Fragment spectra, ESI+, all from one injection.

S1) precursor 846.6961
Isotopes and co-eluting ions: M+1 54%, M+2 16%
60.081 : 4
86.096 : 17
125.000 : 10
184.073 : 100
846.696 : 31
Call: Main product ions: 184.073 C5H15NO4P+, 125.000 C2H6O4P+, 86.096 C5H12N+. Fragments are those of a phosphatidylcholine. Mass fits PC 40:0, C48H96NO8P, as [M+H]+. Retention time: 9.5 min. Collision energy 32.

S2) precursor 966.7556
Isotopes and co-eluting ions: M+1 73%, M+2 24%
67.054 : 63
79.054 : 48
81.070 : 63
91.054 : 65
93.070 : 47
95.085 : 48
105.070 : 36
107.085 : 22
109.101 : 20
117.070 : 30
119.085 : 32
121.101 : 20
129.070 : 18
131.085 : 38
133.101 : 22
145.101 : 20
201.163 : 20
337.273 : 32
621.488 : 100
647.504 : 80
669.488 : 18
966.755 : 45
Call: Assigned ions: 647.504 C43H67O4+, 621.488 C41H65O4+, 91.054 C7H7+. Lipid: TG 60:13 (C63H96O6, [M+NH4]+). Retention time: 9.5 min. Collision energy 32.

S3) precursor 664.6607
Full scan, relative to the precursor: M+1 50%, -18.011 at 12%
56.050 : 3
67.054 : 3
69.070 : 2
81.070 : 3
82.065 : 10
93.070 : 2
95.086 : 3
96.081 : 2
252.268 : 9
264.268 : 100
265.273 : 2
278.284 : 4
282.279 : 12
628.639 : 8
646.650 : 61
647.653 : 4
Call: Fragment formulas: 646.650 C43H84NO2+, 282.279 C18H36NO+, 264.268 C18H34N+. Fragments are those of a ceramide. Mass fits Cer 18:1;O2/25:0, C43H85NO3, as [M+H]+. Retention time: 9.6 min. Collision energy 32.

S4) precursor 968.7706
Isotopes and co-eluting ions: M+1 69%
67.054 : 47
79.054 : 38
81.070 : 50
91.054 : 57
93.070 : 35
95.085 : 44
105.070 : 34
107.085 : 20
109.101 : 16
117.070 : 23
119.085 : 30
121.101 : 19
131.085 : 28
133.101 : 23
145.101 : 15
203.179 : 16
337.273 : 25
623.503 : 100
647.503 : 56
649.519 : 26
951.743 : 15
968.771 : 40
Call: Main product ions: 647.503 C43H67O4+, 623.503 C41H67O4+, 95.085 C7H11+, 91.054 C7H7+, 81.070 C6H9+, 67.054 C5H7+. [M+NH4]+ of TG 60:12, C63H98O6 (rule-based lipid annotation). Retention time: 9.7 min. Collision energy 32.

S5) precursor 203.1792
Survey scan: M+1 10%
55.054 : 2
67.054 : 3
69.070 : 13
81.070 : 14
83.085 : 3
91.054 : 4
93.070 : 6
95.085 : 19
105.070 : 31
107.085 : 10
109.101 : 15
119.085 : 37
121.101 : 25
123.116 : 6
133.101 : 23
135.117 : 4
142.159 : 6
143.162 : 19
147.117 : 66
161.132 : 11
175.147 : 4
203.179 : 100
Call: Main product ions: 147.117 C11H15+, 119.085 C9H11+. Composition C15H23+; not identified further. Estimated probability 1.00. Retention time: 9.7 min. Collision energy 32.

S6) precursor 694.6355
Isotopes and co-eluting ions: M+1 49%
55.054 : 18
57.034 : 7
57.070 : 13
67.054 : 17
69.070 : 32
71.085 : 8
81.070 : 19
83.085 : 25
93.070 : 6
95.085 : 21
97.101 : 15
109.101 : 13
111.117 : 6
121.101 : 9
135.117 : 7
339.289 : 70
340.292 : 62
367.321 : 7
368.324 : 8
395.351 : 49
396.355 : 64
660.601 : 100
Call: Fragments: 395.351 C25H47O3+, 339.289 C21H39O3+, 83.085 C6H11+, 69.070 C5H9+. [M+NH4]+ of DG 18:1_22:1, C43H80O5 (rule-based lipid annotation). Retention time: 9.5 min. Collision energy 32.

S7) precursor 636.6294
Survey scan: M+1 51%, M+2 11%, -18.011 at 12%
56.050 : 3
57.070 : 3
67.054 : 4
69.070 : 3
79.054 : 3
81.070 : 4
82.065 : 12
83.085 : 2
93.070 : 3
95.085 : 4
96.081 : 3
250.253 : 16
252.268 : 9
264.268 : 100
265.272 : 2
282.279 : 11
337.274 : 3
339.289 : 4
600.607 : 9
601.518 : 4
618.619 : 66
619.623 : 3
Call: Main product ions: 618.619 C41H80NO2+, 264.268 C18H34N+, 250.253 C17H32N+, 82.065 C5H8N+. Lipid: Cer 18:1;O2/23:0 (C41H81NO3, [M+H]+). Retention time: 9.5 min. Collision energy 32.

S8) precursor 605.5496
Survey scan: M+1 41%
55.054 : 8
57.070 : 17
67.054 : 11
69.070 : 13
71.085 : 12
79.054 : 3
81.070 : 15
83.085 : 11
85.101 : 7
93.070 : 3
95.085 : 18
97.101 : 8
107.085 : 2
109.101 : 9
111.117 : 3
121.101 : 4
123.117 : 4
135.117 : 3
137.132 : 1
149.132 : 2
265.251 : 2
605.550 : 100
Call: Fragments: 95.085 C7H11+, 81.070 C6H9+, 69.070 C5H9+, 57.070 C4H9+. C39H73O4+; most likely C39H74O5 as [M+H-H2O]+. No structure assigned. Class: Glycerolipids. Estimated probability 0.96. Retention time: 9.3 min. Collision energy 32.

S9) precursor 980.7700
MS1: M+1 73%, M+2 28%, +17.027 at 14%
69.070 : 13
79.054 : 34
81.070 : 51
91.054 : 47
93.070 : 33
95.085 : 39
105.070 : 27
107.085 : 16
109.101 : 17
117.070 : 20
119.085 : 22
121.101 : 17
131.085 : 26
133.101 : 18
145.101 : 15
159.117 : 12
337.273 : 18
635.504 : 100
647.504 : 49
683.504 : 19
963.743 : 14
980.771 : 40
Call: Main product ions: 647.504 C43H67O4+, 635.504 C42H67O4+, 81.070 C6H9+. triacylglycerol; TG 61:13; C64H98O6; [M+NH4]+. Retention time: 9.6 min. Collision energy 32.

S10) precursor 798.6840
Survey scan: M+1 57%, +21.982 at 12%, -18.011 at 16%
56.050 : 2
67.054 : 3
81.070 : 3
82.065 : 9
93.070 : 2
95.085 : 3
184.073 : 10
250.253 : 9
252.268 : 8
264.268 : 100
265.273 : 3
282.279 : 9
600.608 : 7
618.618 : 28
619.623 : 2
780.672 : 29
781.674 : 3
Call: Peaks explained: 780.672 C47H90NO7+, 618.618 C41H80NO2+, 282.279 C18H36NO+, 264.268 C18H34N+. Level 3: HexCer 18:1;O2/23:0 | C47H91NO8 | [M+H]+. Retention time: 9.3 min. Collision energy 32.

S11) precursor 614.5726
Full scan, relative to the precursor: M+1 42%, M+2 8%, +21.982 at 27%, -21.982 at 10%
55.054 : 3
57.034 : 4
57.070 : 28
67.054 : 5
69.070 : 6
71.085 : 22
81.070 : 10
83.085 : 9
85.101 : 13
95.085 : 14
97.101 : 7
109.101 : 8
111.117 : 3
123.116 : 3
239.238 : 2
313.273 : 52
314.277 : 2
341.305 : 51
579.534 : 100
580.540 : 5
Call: Assigned ions: 579.534 C37H71O4+, 341.305 C21H41O3+, 313.273 C19H37O3+, 57.070 C4H9+. [M+NH4]+ of DG 16:0_18:0, C37H72O5 (rule-based lipid annotation). Branching and the place of the chain on the backbone are not determined. Retention time: 9.3 min. Collision energy 32.

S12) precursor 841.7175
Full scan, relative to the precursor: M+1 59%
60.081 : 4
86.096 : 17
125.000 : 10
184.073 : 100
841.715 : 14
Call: Fragments are those of a sphingomyelin. Mass fits SM 44:2;O2, C49H97N2O6P, as [M+H]+. Retention time: 9.3 min. Collision energy 32.

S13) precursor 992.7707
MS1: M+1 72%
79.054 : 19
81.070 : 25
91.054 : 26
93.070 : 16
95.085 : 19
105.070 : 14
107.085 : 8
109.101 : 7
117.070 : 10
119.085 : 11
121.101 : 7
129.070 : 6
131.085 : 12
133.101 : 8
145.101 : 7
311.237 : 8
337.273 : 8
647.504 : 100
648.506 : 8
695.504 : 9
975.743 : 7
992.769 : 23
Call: Assigned ions: 647.504 C43H67O4+, 91.054 C7H7+. Lipid: TG 62:14 (C65H98O6, [M+NH4]+). Retention time: 9.6 min. Collision energy 32.

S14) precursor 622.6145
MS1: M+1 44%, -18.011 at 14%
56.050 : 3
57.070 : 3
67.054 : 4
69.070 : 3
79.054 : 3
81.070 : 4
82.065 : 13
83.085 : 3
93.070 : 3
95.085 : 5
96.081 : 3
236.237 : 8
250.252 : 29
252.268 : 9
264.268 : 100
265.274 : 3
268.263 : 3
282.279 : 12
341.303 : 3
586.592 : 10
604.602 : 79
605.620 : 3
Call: Peaks explained: 604.602 C40H78NO2+, 264.268 C18H34N+, 250.252 C17H32N+, 82.065 C5H8N+. Level 3: Cer 18:1;O2/22:0 | C40H79NO3 | [M+H]+. Retention time: 9.4 min. Collision energy 32.

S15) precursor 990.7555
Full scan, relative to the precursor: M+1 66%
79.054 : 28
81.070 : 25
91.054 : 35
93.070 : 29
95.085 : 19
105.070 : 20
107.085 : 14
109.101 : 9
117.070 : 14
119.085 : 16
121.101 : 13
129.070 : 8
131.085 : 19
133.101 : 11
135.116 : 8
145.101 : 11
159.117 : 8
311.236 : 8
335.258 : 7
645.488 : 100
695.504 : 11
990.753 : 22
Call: Fragment formulas: 645.488 C43H65O4+, 93.070 C7H9+, 91.054 C7H7+. C65H100NO6+; most likely C65H96O6 as [M+NH4]+. No structure assigned. Class: Glycerolipids. Estimated probability 0.99. Retention time: 9.5 min. Collision energy 32.

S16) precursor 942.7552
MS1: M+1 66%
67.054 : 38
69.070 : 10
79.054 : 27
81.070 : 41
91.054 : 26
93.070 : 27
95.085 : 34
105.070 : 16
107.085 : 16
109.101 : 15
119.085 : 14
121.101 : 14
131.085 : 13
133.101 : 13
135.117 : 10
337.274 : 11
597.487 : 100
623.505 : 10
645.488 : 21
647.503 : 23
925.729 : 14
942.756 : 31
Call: Main product ions: 597.487 C39H65O4+, 95.085 C7H11+, 93.070 C7H9+, 81.070 C6H9+, 79.054 C6H7+, 67.054 C5H7+. triacylglycerol; TG 58:11; C61H96O6; [M+NH4]+. Retention time: 9.6 min. Collision energy 32.

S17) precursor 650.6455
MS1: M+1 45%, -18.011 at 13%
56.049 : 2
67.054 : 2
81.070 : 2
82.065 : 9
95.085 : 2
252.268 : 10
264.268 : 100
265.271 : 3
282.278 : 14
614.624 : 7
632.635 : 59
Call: Assigned ions: 632.635 C42H82NO2+, 614.624 C42H80NO+, 282.278 C18H36NO+, 264.268 C18H34N+, 252.268 C17H34N+, 82.065 C5H8N+. Lipid: Cer 18:1;O2/24:0 (C42H83NO3, [M+H]+). Retention time: 9.6 min. Collision energy 32.

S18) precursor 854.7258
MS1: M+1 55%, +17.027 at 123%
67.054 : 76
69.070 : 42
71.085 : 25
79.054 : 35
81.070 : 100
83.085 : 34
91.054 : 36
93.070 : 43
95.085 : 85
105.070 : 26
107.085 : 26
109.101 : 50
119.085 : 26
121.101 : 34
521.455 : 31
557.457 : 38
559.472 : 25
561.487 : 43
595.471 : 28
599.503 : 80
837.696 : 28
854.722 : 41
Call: Assigned ions: 599.503 C39H67O4+, 95.085 C7H11+, 81.070 C6H9+. Lipid: TG 51:6 (C54H92O6, [M+NH4]+). Retention time: 9.7 min. Collision energy 32.

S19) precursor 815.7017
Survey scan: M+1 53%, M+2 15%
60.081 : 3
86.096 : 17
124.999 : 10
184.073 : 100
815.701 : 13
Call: Assigned ions: 184.073 C5H15NO4P+, 124.999 C2H6O4P+, 86.096 C5H12N+. [M+H]+ of SM 42:1;O2, C47H95N2O6P (rule-based lipid annotation). Retention time: 9.4 min. Collision energy 32.

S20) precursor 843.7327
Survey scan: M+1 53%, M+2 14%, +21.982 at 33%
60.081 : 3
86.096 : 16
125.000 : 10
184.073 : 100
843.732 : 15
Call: Peaks explained: 184.073 C5H15NO4P+, 86.096 C5H12N+. Lipid: SM 44:1;O2 (C49H99N2O6P, [M+H]+). Retention time: 9.5 min. Collision energy 32.

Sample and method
Organism: Mus musculus
MS platform: Thermo Q Exactive HF hybrid Orbitrap
Medium: standard chow diet
Material: liver
Title: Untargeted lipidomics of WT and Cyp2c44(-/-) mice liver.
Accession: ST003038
